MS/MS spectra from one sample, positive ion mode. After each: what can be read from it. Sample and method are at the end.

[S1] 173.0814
83.0493 <25> C5H7O+,
100.0757 <40>,
101.0597 <26> C5H9O2+,
109.0650 <30> C7H9O+,
111.0443 <66> C6H7O2+,
131.0856 <18>,
137.0599 <30> C8H9O2+,
150.0145 <27>,
155.0707 <55> C8H11O3+,
173.0809 <100> C8H13O4+ (precursor)
Annotation: Composition C8H13O4+; not identified further. It comes off at 1.2 min.

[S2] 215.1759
83.0858 <4> C6H11+,
100.1122 <87> C6H14N+,
117.1388 <4>,
142.1228 <43> C8H16NO+,
155.1068 <5> C9H15O2+,
156.1385 <19> C9H18NO+,
159.1494 <100> C8H19N2O+,
173.1651 <29> C9H21N2O+,
197.1650 <5> C11H21N2O+,
215.1756 <33> C11H23N2O2+ (precursor)
Annotation: Composition C11H23N2O2+; not identified further. Likely class: Carboxylic acids and derivatives. It comes off at 2.3 min.

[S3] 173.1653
83.0858 <5> C6H11+,
86.0603 <8> C4H8NO+,
100.1123 <100> C6H14N+,
117.1388 <16> C6H17N2+,
131.0857 <5>,
145.1014 <2>,
156.1387 <26> C9H18NO+,
173.1652 <78> C9H21N2O+ (precursor)
Annotation: Composition C9H21N2O+; not identified further. Likely class: Carboxylic acids and derivatives. Possibly formed in the source. It comes off at 2.6 min.

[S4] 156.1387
83.0858 <29> C6H11+,
86.0603 <20> C4H8NO+,
95.0493 <4>,
96.0526 <12>,
100.1123 <100> C6H14N+,
115.0994 <4>,
124.0476 <9>,
156.1386 <57> C9H18NO+ (precursor)
Annotation: Composition C9H18NO+; not identified further. Possibly formed in the source. It comes off at 2.6 min.

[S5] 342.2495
87.0443 <5> C4H7O2+,
89.0599 <76> C4H9O2+,
103.0754 <2>,
133.0861 <100> C6H13O3+,
191.1283 <10>,
225.1103 <3>,
226.1130 <5>,
249.1698 <2>,
268.1606 <2>,
325.2223 <9> C15H33O7+
Annotation: Ion C15H36NO7+, likely [M+NH4]+ of C15H32O7; structure open. Likely class: Organooxygen compounds. It comes off at 2.9 min.
Chance of each structure for C15H32O7 [M+NH4]+: 0.10 CC(O)COC(C)COC(C)COCCOCCOCCO (in silico); 0.07 CC(CO)OCC(C)OCC(C)OCCOCCOCCO (in silico); 0.83 none of these

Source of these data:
Species named by the depositors: Homo sapiens
MS platform: Q Exactive
Study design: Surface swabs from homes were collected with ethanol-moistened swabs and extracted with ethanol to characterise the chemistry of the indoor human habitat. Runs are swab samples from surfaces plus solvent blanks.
Material: surface swab
Extract: ethanol
Setting: house
Study: Homechem LCMS data
Keywords: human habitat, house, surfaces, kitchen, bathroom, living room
